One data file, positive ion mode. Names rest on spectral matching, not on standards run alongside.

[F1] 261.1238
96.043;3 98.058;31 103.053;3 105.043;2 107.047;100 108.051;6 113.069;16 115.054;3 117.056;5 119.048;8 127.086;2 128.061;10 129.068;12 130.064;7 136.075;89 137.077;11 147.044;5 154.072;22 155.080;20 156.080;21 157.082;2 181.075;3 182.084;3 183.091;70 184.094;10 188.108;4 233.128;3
Level 3: C14H16N2O3 | [M+H]+ | cyclo(tyrosyl-prolyl) or isomer | O=C1NC(Cc2ccc(O)cc2)C(=O)N2CCCC12. Compound class: Organic acids and derivatives > Carboxylic acids and derivatives. Retention time: 2.4 min.
Annotated peaks: m/z 96.043 C5H6NO+ (C9H11NO2 lost); m/z 98.058 C5H8NO+ (C9H9NO2 lost); m/z 105.043 C6H5N2+ (C8H12O3 lost); m/z 107.047 C7H7O+ (C7H10N2O2 lost); m/z 113.069 C5H9N2O+ (C9H8O2 lost); m/z 119.048 C8H7O+ (C6H10N2O2 lost); m/z 127.086 C6H11N2O+ (C8H6O2 lost); m/z 136.075 C8H10NO+ (C6H7NO2 lost); m/z 147.044 C9H7O2+ (C5H10N2O lost); m/z 155.080 C7H11N2O2+ (C7H6O lost); m/z 233.128 C13H17N2O2+ (CO lost)

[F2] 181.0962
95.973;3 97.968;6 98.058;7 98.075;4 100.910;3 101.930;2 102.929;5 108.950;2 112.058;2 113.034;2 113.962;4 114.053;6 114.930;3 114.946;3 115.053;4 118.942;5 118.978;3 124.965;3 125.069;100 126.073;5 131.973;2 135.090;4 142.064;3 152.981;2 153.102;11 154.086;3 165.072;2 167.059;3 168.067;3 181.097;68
Ion formula C9H13N2O2+; adduct and structure open. Retention time: 3.5 min.
Annotated peaks: m/z 98.058 C5H8NO+ (C4H5NO lost); m/z 114.053 C5H8NO2+ (C4H5N lost); m/z 125.069 C6H9N2O+ (C3H4O lost); m/z 153.102 C8H13N2O+ (CO lost); m/z 181.097 C9H13N2O2+ precursor

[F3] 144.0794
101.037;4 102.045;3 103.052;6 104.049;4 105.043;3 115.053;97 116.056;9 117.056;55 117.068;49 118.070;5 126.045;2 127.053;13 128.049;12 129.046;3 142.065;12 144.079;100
Ion formula C10H10N+; adduct and structure open. Class: Indoles and derivatives. Retention time: 2.5 min.
Annotated peaks: m/z 101.037 C8H5+ (C2H5N lost); m/z 103.052 C8H7+ (C2H3N lost); m/z 115.053 C9H7+ (CH3N lost); m/z 117.068 C9H9+ (HCN lost); m/z 127.053 C10H7+ (NH3 lost); m/z 128.049 C9H6N+ (CH4 lost); m/z 144.079 C10H10N+ precursor

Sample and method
Species: Xenorhabdus
MS platform: impact
Preparation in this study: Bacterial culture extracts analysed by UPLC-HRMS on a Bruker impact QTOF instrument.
Study: Xenorhabdus Photorhabdus GoetheUni
